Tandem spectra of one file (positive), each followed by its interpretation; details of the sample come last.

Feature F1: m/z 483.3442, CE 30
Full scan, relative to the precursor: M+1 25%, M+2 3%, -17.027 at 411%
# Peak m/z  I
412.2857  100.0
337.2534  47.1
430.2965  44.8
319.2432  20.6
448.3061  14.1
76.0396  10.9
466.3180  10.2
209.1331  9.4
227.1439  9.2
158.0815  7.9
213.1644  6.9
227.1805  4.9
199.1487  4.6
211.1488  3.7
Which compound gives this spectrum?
C26H43NO6, [M+NH4]+: glycocholic acid or an isomer (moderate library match). CC(CCC(=O)NCC(=O)O)C1CCC2C3C(O)CC4CC(O)CCC4(C)C3CC(O)C12C. Eluted at 375 s.
Fragment ions: 76.0396: C2H6NO2+ | 158.0815: C7H12NO3+ | 199.1487: C15H19+ | 209.1331: C16H17+ | 211.1488: C16H19+ | 213.1644: C16H21+ | 227.1439: C16H19O+ | 227.1805: C17H23+ | 319.2432: C24H31+ | 337.2534: C24H33O+ | 412.2857: C26H38NO3+ | 430.2965: C26H40NO4+

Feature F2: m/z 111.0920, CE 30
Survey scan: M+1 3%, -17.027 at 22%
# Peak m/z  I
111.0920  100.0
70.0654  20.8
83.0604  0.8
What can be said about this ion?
Composition C6H11N2+; not identified further. Eluted at 375 s.
Fragment ions: 70.0654: C4H8N+ | 83.0604: C4H7N2+ | 111.0920: C6H11N2+ (precursor)

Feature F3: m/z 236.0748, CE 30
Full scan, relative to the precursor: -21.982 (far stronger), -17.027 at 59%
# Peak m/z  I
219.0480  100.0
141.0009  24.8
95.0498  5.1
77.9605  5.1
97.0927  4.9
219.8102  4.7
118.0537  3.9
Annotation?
C12H10O2S, seen as [M+NH4]+; assigned to Diphenylsulfone, O=S(=O)(c1ccccc1)c1ccccc1. Class: Benzene and substituted derivatives. Eluted at 369 s.
Fragment ions: 95.0498: C6H7O+ | 141.0009: C6H5O2S+ (*S(=O)(=O)c1ccccc1) | 219.0480: C12H11O2S+
Candidates for C12H10O2S [M+NH4]+, with the chance of each: Diphenylsulfone, O=S(=O)(c1ccccc1)c1ccccc1, p=0.95 | none of these, p=0.05

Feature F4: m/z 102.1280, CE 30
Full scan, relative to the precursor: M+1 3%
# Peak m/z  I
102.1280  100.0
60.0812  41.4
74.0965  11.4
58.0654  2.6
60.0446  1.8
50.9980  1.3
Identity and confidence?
Composition C6H16N+; not identified further. Eluted at 366 s.
Fragment ions: 58.0654: C3H8N+ | 60.0812: C3H10N+ | 74.0965: C4H12N+ | 102.1280: C6H16N+ (precursor)

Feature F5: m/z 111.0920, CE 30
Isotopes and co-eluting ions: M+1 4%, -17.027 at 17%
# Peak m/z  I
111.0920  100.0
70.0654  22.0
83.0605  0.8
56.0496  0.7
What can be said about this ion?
Composition C6H11N2+; not identified further. Eluted at 371 s.
Fragment ions: 70.0654: C4H8N+ | 111.0920: C6H11N2+ (precursor)

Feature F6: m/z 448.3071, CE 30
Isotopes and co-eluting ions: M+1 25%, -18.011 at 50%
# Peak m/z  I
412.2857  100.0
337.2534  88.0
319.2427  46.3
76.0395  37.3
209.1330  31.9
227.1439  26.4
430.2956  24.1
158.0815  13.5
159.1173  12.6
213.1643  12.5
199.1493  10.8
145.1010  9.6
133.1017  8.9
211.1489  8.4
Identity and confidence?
[M+H-H2O]+ of glycocholic acid (C26H43NO6); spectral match. C1(O)CC2C(C(O)CC3CC(O)CCC32C)C2CCC(C(C)CCC(=O)NCC(=O)O)C12C. Eluted at 372 s.
Fragment ions: 76.0395: C2H6NO2+ | 133.1017: C10H13+ | 145.1010: C11H13+ | 158.0815: C7H12NO3+ (*C(C)CCC(=O)NCC(=O)O) | 159.1173: C12H15+ | 199.1493: C15H19+ | 209.1330: C16H17+ | 211.1489: C16H19+ | 213.1643: C16H21+ | 227.1439: C16H19O+ | 319.2427: C24H31+ | 337.2534: C24H33O+ | 412.2857: C26H38NO3+ | 430.2956: C26H40NO4+

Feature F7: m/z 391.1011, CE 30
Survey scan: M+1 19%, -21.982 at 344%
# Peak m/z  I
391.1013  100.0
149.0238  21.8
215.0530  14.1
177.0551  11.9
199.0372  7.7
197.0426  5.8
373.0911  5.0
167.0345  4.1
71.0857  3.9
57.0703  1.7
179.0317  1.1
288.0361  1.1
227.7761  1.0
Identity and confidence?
Tentative: 3-O-Feruloylquinic acid (C17H20O9, [M+Na]+), COc1cc(C=CC(=O)OC2CC(O)(C(=O)O)CC(O)C2O)ccc1O, or a close isomer. Eluted at 368 s.
Fragment ions: 57.0703: C4H9+ | 71.0857: C5H11+ | 149.0238: C8H5O3+ | 177.0551: C10H9O3+ | 179.0317: C7H8NaO4+ | 197.0426: C7H10NaO5+ | 199.0372: C10H8NaO3+ | 215.0530: C7H12NaO6+ | 373.0911: C17H18NaO8+ | 391.1013: C17H20NaO9+ (precursor)

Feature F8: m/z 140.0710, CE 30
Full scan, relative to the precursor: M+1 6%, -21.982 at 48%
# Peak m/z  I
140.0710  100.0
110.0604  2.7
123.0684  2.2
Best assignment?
Composition C7H10NO2+; not identified further. Eluted at 367 s.
Fragment ions: 110.0604: C6H8NO+ | 123.0684: C7H9NO+• | 140.0710: C7H10NO2+ (precursor)
Candidates for C7H9NO2 [M+H]+, with the chance of each: 5-(hydroxymethyl)-1-methylpyridin-2-one, Cn1cc(CO)ccc1=O, p=0.12 | none of these, p=0.88

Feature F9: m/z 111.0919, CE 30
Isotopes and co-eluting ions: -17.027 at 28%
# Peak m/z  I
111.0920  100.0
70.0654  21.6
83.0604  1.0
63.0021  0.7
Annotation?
Composition C6H11N2+; not identified further. Eluted at 362 s.
Fragment ions: 70.0654: C4H8N+ | 83.0604: C4H7N2+ | 111.0920: C6H11N2+ (precursor)

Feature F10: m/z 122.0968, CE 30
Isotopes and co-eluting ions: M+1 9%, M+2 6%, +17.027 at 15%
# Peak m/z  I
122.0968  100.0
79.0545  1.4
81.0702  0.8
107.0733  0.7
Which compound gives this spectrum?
Composition C8H12N+; not identified further. Eluted at 365 s.
Fragment ions: 79.0545: C6H7+ | 81.0702: C6H9+ | 107.0733: C7H9N+• | 122.0968: C8H12N+ (precursor)

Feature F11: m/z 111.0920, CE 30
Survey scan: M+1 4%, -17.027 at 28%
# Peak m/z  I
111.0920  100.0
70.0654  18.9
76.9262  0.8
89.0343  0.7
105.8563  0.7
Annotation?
Composition C6H11N2+; not identified further. Eluted at 367 s.
Fragment ions: 70.0654: C4H8N+ | 111.0920: C6H11N2+ (precursor)

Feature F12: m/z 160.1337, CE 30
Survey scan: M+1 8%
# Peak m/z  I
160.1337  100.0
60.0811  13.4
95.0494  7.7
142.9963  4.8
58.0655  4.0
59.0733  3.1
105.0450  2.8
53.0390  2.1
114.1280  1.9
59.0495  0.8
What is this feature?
Composition C8H18NO2+; not identified further. Eluted at 366 s.
Fragment ions: 53.0390: C4H5+ | 58.0655: C3H8N+ | 59.0495: C3H7O+ | 60.0811: C3H10N+ | 114.1280: C7H16N+ | 160.1337: C8H18NO2+ (precursor)

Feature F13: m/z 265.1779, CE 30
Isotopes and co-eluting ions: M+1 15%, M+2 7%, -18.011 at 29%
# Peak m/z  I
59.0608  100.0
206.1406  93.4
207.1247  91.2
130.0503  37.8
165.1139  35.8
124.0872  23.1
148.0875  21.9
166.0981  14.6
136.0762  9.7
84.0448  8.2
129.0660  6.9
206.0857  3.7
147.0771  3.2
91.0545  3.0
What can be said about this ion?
Composition C12H21N6O+; not identified further. Another ion of the same compound would help confirm this. Eluted at 370 s.
Fragment ions: 59.0608: C2H7N2+ | 84.0448: C4H6NO+ | 124.0872: C6H10N3+ | 136.0762: C8H10NO+ | 148.0875: C8H10N3+ | 165.1139: C8H13N4+ | 166.0981: C8H12N3O+ | 206.1406: C10H16N5+ | 207.1247: C10H15N4O+

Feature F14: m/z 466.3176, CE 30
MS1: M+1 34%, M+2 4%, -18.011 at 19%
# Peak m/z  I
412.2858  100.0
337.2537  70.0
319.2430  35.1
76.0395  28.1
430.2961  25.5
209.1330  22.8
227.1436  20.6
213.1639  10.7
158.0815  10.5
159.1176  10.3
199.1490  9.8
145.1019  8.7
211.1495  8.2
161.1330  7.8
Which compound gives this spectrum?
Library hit: glycocholic acid; C26H43NO6; [M+H]+; C(CC(=O)NCC(=O)O)C(C)C1CCC2C3C(O)CC4CC(O)CCC4(C)C3CC(O)C12C. Eluted at 371 s.
Fragment ions: 76.0395: C2H6NO2+ | 145.1019: C11H13+ | 158.0815: C7H12NO3+ (*C(C)CCC(=O)NCC(=O)O) | 159.1176: C12H15+ | 161.1330: C12H17+ | 199.1490: C15H19+ | 209.1330: C16H17+ | 211.1495: C16H19+ | 213.1639: C16H21+ | 227.1436: C16H19O+ | 319.2430: C24H31+ | 337.2537: C24H33O+ | 412.2858: C26H38NO3+ | 430.2961: C26H40NO4+

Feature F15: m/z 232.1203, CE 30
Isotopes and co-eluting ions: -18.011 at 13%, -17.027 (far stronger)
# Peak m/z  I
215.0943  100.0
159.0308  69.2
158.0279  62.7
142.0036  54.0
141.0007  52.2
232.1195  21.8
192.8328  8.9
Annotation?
Not annotated. Eluted at 373 s.

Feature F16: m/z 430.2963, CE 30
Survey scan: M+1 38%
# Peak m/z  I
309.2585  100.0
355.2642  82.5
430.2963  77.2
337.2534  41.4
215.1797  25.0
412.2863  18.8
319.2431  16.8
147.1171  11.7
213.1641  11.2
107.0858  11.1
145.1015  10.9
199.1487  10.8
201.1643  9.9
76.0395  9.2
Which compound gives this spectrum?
Composition C26H40NO4+; not identified further. Eluted at 364 s.
Fragment ions: 76.0395: C2H6NO2+ | 107.0858: C8H11+ | 145.1015: C11H13+ | 147.1171: C11H15+ | 199.1487: C15H19+ | 201.1643: C15H21+ | 213.1641: C16H21+ | 215.1797: C16H23+ | 309.2585: C23H33+ | 319.2431: C24H31+ | 337.2534: C24H33O+ | 355.2642: C24H35O2+ | 412.2863: C26H38NO3+ | 430.2963: C26H40NO4+ (precursor)

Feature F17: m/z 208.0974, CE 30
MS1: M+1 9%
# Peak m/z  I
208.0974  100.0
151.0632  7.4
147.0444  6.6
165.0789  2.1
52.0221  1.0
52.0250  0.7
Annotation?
Composition C11H14NO3+; not identified further. Eluted at 368 s.
Fragment ions: 147.0444: C9H7O2+ | 151.0632: C8H9NO2+• | 165.0789: C9H11NO2+• | 208.0974: C11H14NO3+ (precursor)

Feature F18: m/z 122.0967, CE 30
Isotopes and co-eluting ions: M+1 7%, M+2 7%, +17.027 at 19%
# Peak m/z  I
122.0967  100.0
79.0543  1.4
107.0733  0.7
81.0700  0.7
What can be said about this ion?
Composition C8H12N+; not identified further. Eluted at 372 s.
Fragment ions: 79.0543: C6H7+ | 81.0700: C6H9+ | 107.0733: C7H9N+• | 122.0967: C8H12N+ (precursor)

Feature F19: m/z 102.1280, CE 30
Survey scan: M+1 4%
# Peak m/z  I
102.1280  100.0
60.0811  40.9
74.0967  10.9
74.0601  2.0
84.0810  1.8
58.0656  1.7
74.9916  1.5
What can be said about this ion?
Composition C6H16N+; not identified further. Eluted at 370 s.
Fragment ions: 58.0656: C3H8N+ | 60.0811: C3H10N+ | 74.0967: C4H12N+ | 102.1280: C6H16N+ (precursor)

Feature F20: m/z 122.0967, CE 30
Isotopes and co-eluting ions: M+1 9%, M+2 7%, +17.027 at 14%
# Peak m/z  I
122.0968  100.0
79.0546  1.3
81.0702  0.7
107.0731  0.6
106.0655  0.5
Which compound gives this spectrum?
Composition C8H12N+; not identified further. Eluted at 368 s.
Fragment ions: 79.0546: C6H7+ | 81.0702: C6H9+ | 106.0655: C7H8N+ | 107.0731: C7H9N+• | 122.0968: C8H12N+ (precursor)

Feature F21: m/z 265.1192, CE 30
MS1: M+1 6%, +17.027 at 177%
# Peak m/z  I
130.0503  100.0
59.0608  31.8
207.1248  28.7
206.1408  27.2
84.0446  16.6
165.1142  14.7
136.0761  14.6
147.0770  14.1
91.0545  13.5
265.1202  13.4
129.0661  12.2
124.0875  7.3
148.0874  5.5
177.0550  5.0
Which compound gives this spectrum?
Formula C13H16N2O4, ion [M+H]+. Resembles Phenylacetylglutamine (NC(=O)CCC(NC(=O)Cc1ccccc1)C(=O)O) but not peak for peak; possibly an isomer. Eluted at 367 s.
Fragment ions: 84.0446: C4H6NO+ | 91.0545: C7H7+ | 129.0661: C5H9N2O2+ | 130.0503: C5H8NO3+ | 136.0761: C8H10NO+ | 147.0770: C5H11N2O3+ | 265.1202: C13H17N2O4+ (precursor)

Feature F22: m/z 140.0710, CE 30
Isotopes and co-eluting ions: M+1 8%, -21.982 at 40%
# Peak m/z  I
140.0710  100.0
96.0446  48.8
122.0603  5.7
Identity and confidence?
Composition C7H10NO2+; not identified further. Eluted at 374 s.
Fragment ions: 96.0446: C5H6NO+ | 122.0603: C7H8NO+ | 140.0710: C7H10NO2+ (precursor)

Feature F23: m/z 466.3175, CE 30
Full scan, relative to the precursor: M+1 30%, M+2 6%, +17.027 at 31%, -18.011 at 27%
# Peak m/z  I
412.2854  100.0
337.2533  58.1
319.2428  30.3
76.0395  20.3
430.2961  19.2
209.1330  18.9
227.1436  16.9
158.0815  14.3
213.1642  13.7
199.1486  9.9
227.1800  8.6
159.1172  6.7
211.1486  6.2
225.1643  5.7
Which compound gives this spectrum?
[M+H]+ of glycocholic acid (C26H43NO6); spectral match. CC(CCC(=O)NCC(=O)O)C1CCC2C3C(O)CC4CC(O)CCC4(C)C3CC(O)C12C. Eluted at 375 s.
Fragment ions: 76.0395: C2H6NO2+ | 158.0815: C7H12NO3+ (*C(C)CCC(=O)NCC(=O)O) | 159.1172: C12H15+ | 199.1486: C15H19+ | 209.1330: C16H17+ | 211.1486: C16H19+ | 213.1642: C16H21+ | 225.1643: C17H21+ | 227.1436: C16H19O+ | 227.1800: C17H23+ | 319.2428: C24H31+ | 337.2533: C24H33O+ | 412.2854: C26H38NO3+ | 430.2961: C26H40NO4+

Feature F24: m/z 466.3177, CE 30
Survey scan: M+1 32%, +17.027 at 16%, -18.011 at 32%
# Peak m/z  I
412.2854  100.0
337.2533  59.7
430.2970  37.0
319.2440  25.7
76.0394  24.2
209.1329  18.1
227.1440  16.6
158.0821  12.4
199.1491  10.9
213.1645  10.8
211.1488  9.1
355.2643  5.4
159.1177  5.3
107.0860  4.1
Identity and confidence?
Neutral formula C26H43NO6 ([M+H]+); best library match glycocholic acid, SMILES CC(CCC(=O)NCC(=O)O)C1CCC2C3C(O)CC4CC(O)CCC4(C)C3CC(O)C12C. Eluted at 368 s.
Fragment ions: 76.0394: C2H6NO2+ | 158.0821: C7H12NO3+ (*C(C)CCC(=O)NCC(=O)O) | 159.1177: C12H15+ | 199.1491: C15H19+ | 209.1329: C16H17+ | 213.1645: C16H21+ | 227.1440: C16H19O+ | 337.2533: C24H33O+ | 412.2854: C26H38NO3+ | 430.2970: C26H40NO4+

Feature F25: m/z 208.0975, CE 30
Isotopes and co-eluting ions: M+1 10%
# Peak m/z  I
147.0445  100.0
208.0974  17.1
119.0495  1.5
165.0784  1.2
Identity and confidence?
Composition C11H14NO3+; not identified further. Class: Cinnamic acids and derivatives. Eluted at 365 s.
Fragment ions: 147.0445: C9H7O2+ | 208.0974: C11H14NO3+ (precursor)

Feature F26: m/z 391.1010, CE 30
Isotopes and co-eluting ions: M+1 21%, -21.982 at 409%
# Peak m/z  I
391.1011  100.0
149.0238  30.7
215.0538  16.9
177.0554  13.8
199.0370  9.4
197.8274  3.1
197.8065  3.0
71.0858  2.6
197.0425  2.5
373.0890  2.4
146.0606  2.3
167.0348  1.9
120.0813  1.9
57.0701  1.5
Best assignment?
C17H20O9, [M+Na]+: 3-O-Feruloylquinic acid or an isomer (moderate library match). COc1cc(C=CC(=O)OC2CC(O)(C(=O)O)CC(O)C2O)ccc1O. Eluted at 364 s.
Fragment ions: 57.0701: C4H9+ | 71.0858: C5H11+ | 149.0238: C8H5O3+ | 177.0554: C10H9O3+ | 197.0425: C7H10NaO5+ | 199.0370: C10H8NaO3+ | 215.0538: C7H12NaO6+ | 391.1011: C17H20NaO9+ (precursor)

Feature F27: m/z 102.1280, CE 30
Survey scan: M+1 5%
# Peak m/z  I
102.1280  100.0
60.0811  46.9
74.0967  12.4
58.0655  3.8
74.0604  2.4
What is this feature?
Composition C6H16N+; not identified further. Eluted at 362 s.
Fragment ions: 58.0655: C3H8N+ | 60.0811: C3H10N+ | 74.0967: C4H12N+ | 102.1280: C6H16N+ (precursor)

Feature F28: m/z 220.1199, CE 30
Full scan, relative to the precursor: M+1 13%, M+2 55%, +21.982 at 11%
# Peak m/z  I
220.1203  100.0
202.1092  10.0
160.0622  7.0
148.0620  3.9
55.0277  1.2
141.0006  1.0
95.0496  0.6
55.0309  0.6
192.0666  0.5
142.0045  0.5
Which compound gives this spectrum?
Composition C10H14N5O+; not identified further. Eluted at 367 s.
Fragment ions: 95.0496: C6H7O+ | 148.0620: C6H6N5+ | 160.0622: C7H6N5+ | 202.1092: C10H12N5+ | 220.1203: C10H14N5O+ (precursor)

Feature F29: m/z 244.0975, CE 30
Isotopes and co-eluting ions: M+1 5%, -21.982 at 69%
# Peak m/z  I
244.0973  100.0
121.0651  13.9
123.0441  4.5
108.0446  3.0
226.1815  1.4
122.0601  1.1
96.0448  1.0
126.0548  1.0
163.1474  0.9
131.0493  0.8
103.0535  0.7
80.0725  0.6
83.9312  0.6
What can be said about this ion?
Best ion formula, uncertain: C14H14NO3+. Eluted at 373 s.
Fragment ions: 96.0448: C5H6NO+ | 108.0446: C6H6NO+ | 121.0651: C8H9O+ | 122.0601: C7H8NO+ | 123.0441: C7H7O2+ | 126.0548: C6H8NO2+ | 131.0493: C9H7O+ | 244.0973: C14H14NO3+ (precursor)

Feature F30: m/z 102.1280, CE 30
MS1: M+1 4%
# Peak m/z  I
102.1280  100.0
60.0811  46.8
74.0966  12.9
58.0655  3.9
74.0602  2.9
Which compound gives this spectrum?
Composition C6H16N+; not identified further. Eluted at 374 s.
Fragment ions: 58.0655: C3H8N+ | 60.0811: C3H10N+ | 74.0966: C4H12N+ | 102.1280: C6H16N+ (precursor)

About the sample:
Source: Homo sapiens
Instrument: Thermo Q Exactive Plus Orbitrap
Sample metadata: method: HILIC, positive mode; time: time point 14; material: jejunum lumen supernatant; factor: Time point 14
Project: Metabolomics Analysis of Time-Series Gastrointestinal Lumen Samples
